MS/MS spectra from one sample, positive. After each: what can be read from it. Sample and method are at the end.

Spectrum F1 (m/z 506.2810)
89.060:100[C4H9O2+] 133.086:72 177.112:17[C8H17O4+] 327.201:55[C14H31O8+ (loss of C6H13NO5)]
Likely formula C20H40O13 ([M+NH4]+, ion C20H44NO13+). Likely class: Organooxygen compounds. RT = 2.0 min.
Structure candidates for C20H40O13 [M+NH4]+, most likely first: OCCOCCOCCOCCOCCOCCOCCOC1OC(CO)C(O)C(O)C1O (in silico), p=0.20; other, p=0.80

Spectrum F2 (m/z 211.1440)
56.965:6 84.081:4[C5H10N+ (loss of C6H9NO2)] 84.960:15 120.081:4[C8H10N+ (loss of C3H9NO2)] 123.042:12 161.958:4 165.007:5 165.139:7[C10H17N2+ (loss of CH2O2)] 175.955:10 184.960:6 193.133:79[C11H17N2O+ (loss of H2O)] 194.136:4 201.007:4 211.144:100[C11H19N2O2+ (precursor)]
Ion formula C11H19N2O2+; adduct and structure open. May be an in-source fragment. RT = 2.0 min

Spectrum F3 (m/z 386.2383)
87.044:29[C4H7O2+] 89.060:73[C4H9O2+] 102.055:43 103.039:100[C4H7O3+] 131.070:13[C6H11O3+] 133.086:67 147.065:19[C6H11O4+] 177.112:15[C8H17O4+] 207.123:11[C9H19O5+ (loss of C7H17NO4)] 232.928:11 235.118:13 340.197:24[C14H30NO8+ (loss of C2H6O)] 341.179:48 386.238:13[C16H36NO9+ (precursor)]
Ion formula C16H36NO9+; adduct and structure open. RT = 2.1 min

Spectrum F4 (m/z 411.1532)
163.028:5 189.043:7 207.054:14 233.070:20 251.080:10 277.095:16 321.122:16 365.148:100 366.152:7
Unassigned. RT = 2.1 min

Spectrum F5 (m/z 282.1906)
87.044:4[C4H7O2+ (loss of C8H21NO4)] 89.060:100[C4H9O2+ (loss of C8H19NO4)] 133.086:37 177.112:24[C8H17O4+ (loss of C4H11NO2)] 282.191:30[C12H28NO6+ (precursor)]
Ion formula C12H28NO6+; adduct and structure open. RT = 2.2 min

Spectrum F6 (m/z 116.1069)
56.965:47 57.034:4[C3H5O+ (loss of C3H9N)] 69.034:3 69.070:4[C5H9+ (loss of CH5NO)] 70.065:49[C4H8N+ (loss of C2H6O)] 71.086:17[C5H11+ (loss of CH3NO)] 72.028:4 74.060:23[C3H8NO+ (loss of C3H6)] 84.015:5 87.044:4 87.055:4 88.076:15[C4H10NO+ (loss of C2H4)] 98.060:3 116.107:100[C6H14NO+ (precursor)]
Ion formula C6H14NO+; adduct and structure open. RT = 2.3 min

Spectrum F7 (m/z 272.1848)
58.066:100[C3H8N+] 70.065:5[C4H8N+] 81.070:11[C6H9+ (loss of C8H17NO4)] 84.081:11[C5H10N+ (loss of C9H16O4)] 84.960:60 86.097:8[C5H12N+ (loss of C9H14O4)] 91.054:6[C7H7+ (loss of C7H19NO4)] 102.970:16 115.039:7[C5H7O3+ (loss of C9H19NO)] 120.981:11 123.117:27[C9H15+ (loss of C5H11NO4)] 140.143:11[C9H18N+ (loss of C5H8O4)] 227.059:7 272.186:88[C14H26NO4+ (precursor)]
Likely formula C14H25NO4 ([M+H]+, ion C14H26NO4+). RT = 2.3 min.
Structure candidates for C14H25NO4 [M+H]+, most likely first: CC1(C)CC(OC(=O)CCCC(=O)O)CC(C)(C)N1, p=0.44; COC(=O)CCC(=O)OC1CC(C)(C)NC(C)(C)C1, p=0.19; CC(CC(=O)OC1CC(C)(C)NC(C)(C)C1)C(=O)O, p=0.05; other, p=0.32

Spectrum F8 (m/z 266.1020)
84.044:29[C4H6NO+ (loss of C9H10O4)] 91.054:38[C7H7+ benzyl/tropylium] 102.055:22[C4H8NO2+ (loss of C9H8O3)] 130.050:100[C5H8NO3+ (loss of C8H8O2)] 148.060:36[C5H10NO4+ from *NC(CCC(=O)O)C(=O)O]
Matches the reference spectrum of N-Phenylacetylglutamic acid. Formula C13H15NO5, ion [M+H]+, structure O=C(O)CCC(NC(=O)Cc1ccccc1)C(=O)O. RT = 2.3 min

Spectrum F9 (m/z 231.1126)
72.081:10 84.081:6 84.960:10 86.097:14 91.054:8 130.065:17[C9H8N+ (loss of C4H7NO2)] 144.081:8[C10H10N+ (loss of C3H5NO2)] 146.060:12[C9H8NO+ (loss of C4H7NO)] 154.065:7[C11H8N+ (loss of C2H7NO2)] 158.097:100[C11H12N+ (loss of C2H3NO2)] 168.081:20[C12H10N+ (loss of CH5NO2)] 188.071:32[C11H10NO2+ (loss of C2H5N)] 214.086:30[C13H12NO2+ (loss of NH3)] 231.113:19[C13H15N2O2+ (precursor)]
Tentative: Tetrahydroharman-3-carboxylic acid (C13H14N2O2, [M+H]+), CC1NC(C(=O)O)Cc2c1[nH]c1ccccc21, or a close isomer. RT = 2.3 min

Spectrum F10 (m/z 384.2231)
73.029:6[C3H5O2+] 87.044:7[C4H7O2+] 89.060:32[C4H9O2+] 102.055:100[C4H8NO2+] 133.086:16 384.223:17[C16H34NO9+ (precursor)]
Likely formula C16H33NO9 ([M+H]+, ion C16H34NO9+). RT = 2.4 min.
Structure candidates for C16H33NO9 [M+H]+, most likely first: CNC(=O)OCCOCCOCCOCCOCCOCCOCCO, p=0.24; NC(=O)COCCOCCOCCOCCOCCOCCOCCO (in silico), p=0.12; other, p=0.64

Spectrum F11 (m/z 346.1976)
72.081:100[C4H10N+] 86.097:24[C5H12N+] 89.060:11[C4H9O2+] 132.102:18[C6H14NO2+] 169.097:22[C8H13N2O2+ (loss of C7H15NO4)] 187.108:29[C8H15N2O3+ (loss of C7H13NO3)] 201.123:11[C9H17N2O3+ (loss of C6H11NO3)] 215.103:35[C9H15N2O4+ (loss of C6H13NO2)] 247.129:26[C10H19N2O5+ (loss of C5H9NO)] 260.059:53 261.062:28 278.070:14 322.060:11 323.062:8
Likely formula C15H27N3O6 ([M+H]+, ion C15H28N3O6+). RT = 2.4 min.
Structure candidates for C15H27N3O6 [M+H]+, most likely first: Val-Asp-Ile, CCC(C)C(NC(=O)C(CC(=O)O)NC(=O)C(N)C(C)C)C(=O)O, p=0.09; Val-Asp-Leu, CC(C)CC(NC(=O)C(CC(=O)O)NC(=O)C(N)C(C)C)C(=O)O, p=0.07; other, p=0.84

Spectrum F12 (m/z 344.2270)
70.065:8 72.081:7 84.081:5 86.097:19 89.060:100[C4H9O2+] 116.070:8 133.086:61 177.112:15[C8H17O4+ (loss of C6H17NO4)] 183.077:5 205.091:23 260.059:29 278.070:9 322.059:8 327.201:26[C14H31O8+ (loss of NH3)]
heptaethylene glycol, OCCOCCOCCOCCOCCOCCOCCO or a close isomer (C14H30O8, [M+NH4]+). RT = 2.4 min.
Structure candidates for C14H30O8 [M+NH4]+, most likely first: heptaethylene glycol, OCCOCCOCCOCCOCCOCCOCCO, p=0.47; other, p=0.53

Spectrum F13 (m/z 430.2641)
87.044:24[C4H7O2+] 89.060:70[C4H9O2+] 103.039:100[C4H7O3+] 131.070:13[C6H11O3+] 133.086:62 147.065:14[C6H11O4+] 163.096:5[C7H15O4+] 175.096:7[C8H15O4+] 177.112:21[C8H17O4+] 191.092:8[C8H15O5+] 207.123:5[C9H19O5+] 235.118:7[C10H19O6+ (loss of C8H21NO4)] 385.207:28[C16H33O10+ (loss of C2H7N)] 430.263:10[C18H40NO10+ (precursor)]
Likely formula C18H36O10 ([M+NH4]+, ion C18H40NO10+). RT = 2.4 min.
Structure candidates for C18H36O10 [M+NH4]+, most likely first: CCOC(=O)COCCOCCOCCOCCOCCOCCOCCO, p=0.35; COC(=O)CCOCCOCCOCCOCCOCCOCCOCCO, p=0.13; other, p=0.52

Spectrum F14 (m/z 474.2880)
60.056:22 60.081:23 70.065:12 72.081:15 84.081:13 86.096:40 87.044:35[C4H7O2+] 89.060:100[C4H9O2+] 102.055:20 103.039:72[C4H7O3+] 110.071:14 133.086:67 177.112:18[C8H17O4+] 227.105:17
Ion formula C20H44NO11+; adduct and structure open. RT = 2.6 min

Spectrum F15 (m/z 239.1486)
56.965:6 72.081:36 84.081:6 84.960:10 86.096:5 89.060:100[C4H9O2+ (loss of C6H14O4)] 120.081:6 129.102:4 133.086:37 216.951:6 217.075:7 233.069:5 234.962:6 239.149:6[C10H23O6+ (precursor)]
Ion formula C10H23O6+; adduct and structure open. May be an in-source fragment. RT = 2.6 min

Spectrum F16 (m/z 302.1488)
70.065:23 86.096:23 114.055:25 116.071:24 130.065:12 132.081:22[C9H10N+ (loss of C7H10N2O3)] 132.102:7 143.118:40 144.081:18[C10H10N+ (loss of C6H10N2O3)] 159.092:100[C10H11N2+ (loss of C6H9NO3)] 170.060:28[C11H8NO+ (loss of C5H12N2O2)] 171.113:7 285.123:55[C16H17N2O3+ (loss of NH3)] 302.149:10[C16H20N3O3+ (precursor)]
Formula C16H19N3O3, ion [M+H]+. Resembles trp-pro (NC(Cc1c[nH]c2ccccc12)C(=O)N1CCCC1C(=O)O) but not peak for peak; possibly an isomer. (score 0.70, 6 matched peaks). RT = 2.6 min

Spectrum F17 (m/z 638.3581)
87.044:10[C4H7O2+] 89.060:100[C4H9O2+] 133.086:70 177.113:16[C8H17O4+] 207.054:6 227.103:16 233.070:9 453.202:31 459.282:13[C23H41NO8+•]
Likely formula C26H52O16 ([M+NH4]+, ion C26H56NO16+). Likely class: Organooxygen compounds. RT = 2.6 min.
Structure candidates for C26H52O16 [M+NH4]+, most likely first: OCCOCCOCCOCCOCCOCCOCCOCCOCCOCCOC1OC(CO)C(O)C(O)C1O (in silico), p=0.18; OCCOCCOCCOCCOCCOCCOCCOCCOCCOCCOCC1OC(O)C(O)C(O)C1O, p=0.04; other, p=0.78

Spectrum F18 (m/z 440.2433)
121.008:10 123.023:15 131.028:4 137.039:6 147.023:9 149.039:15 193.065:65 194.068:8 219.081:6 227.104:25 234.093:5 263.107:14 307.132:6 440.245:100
No confident match or formula. RT = 2.6 min

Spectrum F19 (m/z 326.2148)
73.029:4[C3H5O2+] 87.044:46[C4H7O2+] 89.060:100[C4H9O2+] 115.075:18[C6H11O2+] 133.086:62 177.112:10[C8H17O4+ (loss of C6H15NO3)] 326.217:27[C14H32NO7+ (precursor)]
Likely formula C14H28O7 ([M+NH4]+, ion C14H32NO7+). RT = 2.6 min.
Structure candidates, most likely first: 21-Crown-7, C1COCCOCCOCCOCCOCCOCCO1 as [M+NH4]+, p=0.45; C=COCCOCCOCCOCCOCCOCCO as [M+NH4]+, p=0.12; 2-methyl-1,3,6,9,12,15,18-heptaoxacycloicosane, CC1OCCOCCOCCOCCOCCOCCO1 as [M+NH4]+, p=0.07; NCCOCCOCCOCCOCCOCCOCCO as [M+H]+, p=0.03; other, p=0.33

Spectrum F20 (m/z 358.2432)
59.050:67[C3H7O+] 86.096:78 87.044:28[C4H7O2+] 89.060:85[C4H9O2+] 103.075:100[C5H11O2+] 129.102:22 133.086:53 144.102:49 147.102:39[C7H15O3+] 155.118:18 183.113:19 200.139:84 228.134:19 341.217:29[C15H33O8+ (loss of NH3)]
Ion formula C15H36NO8+; adduct and structure open. Likely class: Organooxygen compounds. RT = 2.7 min

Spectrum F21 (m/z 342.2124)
86.097:11 87.044:100[C4H7O2+] 89.060:12[C4H9O2+] 110.071:7 116.071:10 133.086:7 301.059:9 325.185:4[C14H29O8+ (loss of NH3)]
Likely formula C14H28O8 ([M+NH4]+, ion C14H32NO8+). RT = 2.7 min.
Structure candidates for C14H28O8 [M+NH4]+, most likely first: formylmethyl hexaethylene glycol, O=CCOCCOCCOCCOCCOCCOCCO, p=0.10; CC(=O)OCCOCCOCCOCCOCCOCCO (in silico), p=0.03; other, p=0.87

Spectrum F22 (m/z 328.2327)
87.044:5[C4H7O2+] 89.060:100[C4H9O2+] 133.086:76 134.089:4 177.112:9[C8H17O4+ (loss of C6H17NO3)] 239.149:16[C10H23O6+ (loss of C4H11NO)] 311.206:11[C14H31O7+ (loss of NH3)]
Likely formula C14H30O7 ([M+NH4]+, ion C14H34NO7+). RT = 2.7 min.
Structure candidates for C14H30O7 [M+NH4]+, most likely first: CCOCCOCCOCCOCCOCCOCCO, p=0.48; CCC(O)COCCOCCOCCOCCOCCO, p=0.03; other, p=0.49

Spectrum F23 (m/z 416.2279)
81.070:11[C6H9+] 84.081:9[C5H10N+] 87.044:6[C4H7O2+] 89.060:63[C4H9O2+] 102.091:8[C5H12NO+] 115.039:7[C5H7O3+] 123.117:36[C9H15+] 133.086:32 145.049:21[C6H9O4+] 159.065:11[C7H11O4+] 177.112:6[C8H17O4+] 202.107:100[C9H16NO4+] 216.123:42[C10H18NO4+] 416.228:43[C20H34NO8+ (precursor)]
Likely formula C20H33NO8 ([M+H]+, ion C20H34NO8+). RT = 2.7 min

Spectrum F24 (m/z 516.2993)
59.061:12 70.066:12 72.081:12 85.028:23[C4H5O2+] 86.096:15 87.044:26[C4H7O2+] 89.060:100[C4H9O2+] 129.054:39[C6H9O3+] 129.102:11 133.086:44 173.081:16[C8H13O4+] 249.117:67 250.120:11 286.136:51
Likely formula C22H42O12 ([M+NH4]+, ion C22H46NO12+). RT = 2.7 min.
Structure candidates for C22H42O12 [M+NH4]+, most likely first: O=C(CCCCC(=O)OCCOCCOCCOCCO)OCCOCCOCCOCCO, p=0.08; OCCOCCOCCOCCOC=COCCOC=COCCOCCOCCOCCO (in silico), p=0.07; OCCOCCOCCOCCOC1COC2C(OCCOCCOCCOCCO)COC12, p=0.05; other, p=0.80

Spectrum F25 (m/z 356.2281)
59.050:10[C3H7O+] 87.044:100[C4H7O2+] 89.060:80[C4H9O2+] 103.075:10[C5H11O2+] 131.070:39[C6H11O3+] 133.086:43 163.097:5[C7H15O4+ (loss of C8H19NO4)] 175.097:19[C8H15O4+ (loss of C7H19NO4)] 177.112:13[C8H17O4+ (loss of C7H17NO4)] 219.123:4 339.201:5[C15H31O8+ (loss of NH3)] 356.228:27[C15H34NO8+ (precursor)]
Likely formula C15H30O8 ([M+NH4]+, ion C15H34NO8+). RT = 2.8 min.
Structure candidates for C15H30O8 [M+NH4]+, most likely first: COCCOCCOCCOCCOCCOCCC(=O)OC, p=0.40; COCCOCCOCCOCCOCCOCCOCC=O, p=0.04; other, p=0.56

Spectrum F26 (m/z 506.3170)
59.050:9[C3H7O+] 87.044:80[C4H7O2+] 89.060:100[C4H9O2+] 103.039:7[C4H7O3+] 103.075:10[C5H11O2+] 131.070:27[C6H11O3+] 133.086:62 163.097:5[C7H15O4+] 175.096:17[C8H15O4+] 177.112:17[C8H17O4+] 371.228:4[C16H35O9+ (loss of C5H13NO3)]
Likely formula C21H44O12 ([M+NH4]+, ion C21H48NO12+). RT = 2.8 min

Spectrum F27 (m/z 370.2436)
73.029:16[C3H5O2+] 87.044:100[C4H7O2+] 88.047:9 89.060:68[C4H9O2+] 115.075:66[C6H11O2+] 133.086:36 159.102:5[C8H15O3+] 177.112:8[C8H17O4+ (loss of C8H19NO4)] 315.156:7 370.244:5[C16H36NO8+ (precursor)]
Likely formula C16H32O8 ([M+NH4]+, ion C16H36NO8+). RT = 2.8 min

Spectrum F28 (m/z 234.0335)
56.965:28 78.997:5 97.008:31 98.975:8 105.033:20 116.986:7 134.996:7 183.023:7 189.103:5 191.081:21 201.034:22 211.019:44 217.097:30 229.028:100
Unknown. RT = 2.9 min

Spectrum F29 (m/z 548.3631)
87.044:8[C4H7O2+] 89.060:100[C4H9O2+] 133.086:66 177.112:19[C8H17O4+] 503.307:5[C22H47O12+ (loss of C2H7N)]
Likely formula C24H50O12 ([M+NH4]+, ion C24H54NO12+). RT = 2.9 min.
Structure candidates for C24H50O12 [M+NH4]+, most likely first: CCOCCOCCOCCOCCOCCOCCOCCOCCOCCOCCOCCO (in silico), p=0.13; other, p=0.87

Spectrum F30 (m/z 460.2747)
73.029:59[C3H5O2+] 87.044:7[C4H7O2+] 89.060:100[C4H9O2+] 133.086:58 177.112:13[C8H17O4+] 293.143:10 312.116:8 415.254:6[C18H39O10+ (loss of CH3NO)]
Likely formula C19H38O11 ([M+NH4]+, ion C19H42NO11+). Likely class: Carboxylic acids and derivatives. RT = 2.9 min.
Structure candidates for C19H38O11 [M+NH4]+, most likely first: O=COCCOCCOCCOCCOCCOCCOCCOCCOCCO (in silico), p=0.21; other, p=0.79

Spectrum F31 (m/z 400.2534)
59.050:8[C3H7O+] 70.065:6 73.029:6[C3H5O2+] 86.097:5 87.044:100[C4H7O2+] 89.060:82[C4H9O2+] 103.075:9[C5H11O2+] 110.071:5 131.070:31[C6H11O3+] 133.086:46 175.097:26[C8H15O4+] 177.112:11[C8H17O4+] 383.227:5[C17H35O9+ (loss of NH3)] 400.254:23[C17H38NO9+ (precursor)]
Likely formula C17H34O9 ([M+NH4]+, ion C17H38NO9+). RT = 3.0 min.
Structure candidates for C17H34O9 [M+NH4]+, most likely first: COCCOCCOCCOCCOCCOCCOCCC(=O)OC, p=0.30; other, p=0.70

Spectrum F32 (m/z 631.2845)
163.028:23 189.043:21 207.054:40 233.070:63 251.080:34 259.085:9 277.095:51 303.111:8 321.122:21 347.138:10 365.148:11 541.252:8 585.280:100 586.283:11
Unknown. RT = 3.0 min

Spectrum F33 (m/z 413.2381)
87.044:100[C4H7O2+] 89.060:28[C4H9O2+] 115.075:9[C6H11O2+] 133.086:13
Likely formula C18H36O10 ([M+H]+, ion C18H37O10+). RT = 3.0 min.
Structure candidates for C18H36O10 [M+H]+, most likely first: CC(=O)OCCOCCOCCOCCOCCOCCOCCOCCO (in silico), p=0.15; OCCOCCOCCOC=COCCOCCOCCOCCOCCO, p=0.08; COC(=O)CCOCCOCCOCCOCCOCCOCCOCCO, p=0.07; other, p=0.70

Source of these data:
Species: Homo sapiens
Instrument: Q Exactive
Study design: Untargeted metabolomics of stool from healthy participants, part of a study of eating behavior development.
Sample: method: C18 RP-UHPLC, Q Exactive, positive mode; material: stool; extract: ethanol-water (9:1); clinical group: healthy
Title: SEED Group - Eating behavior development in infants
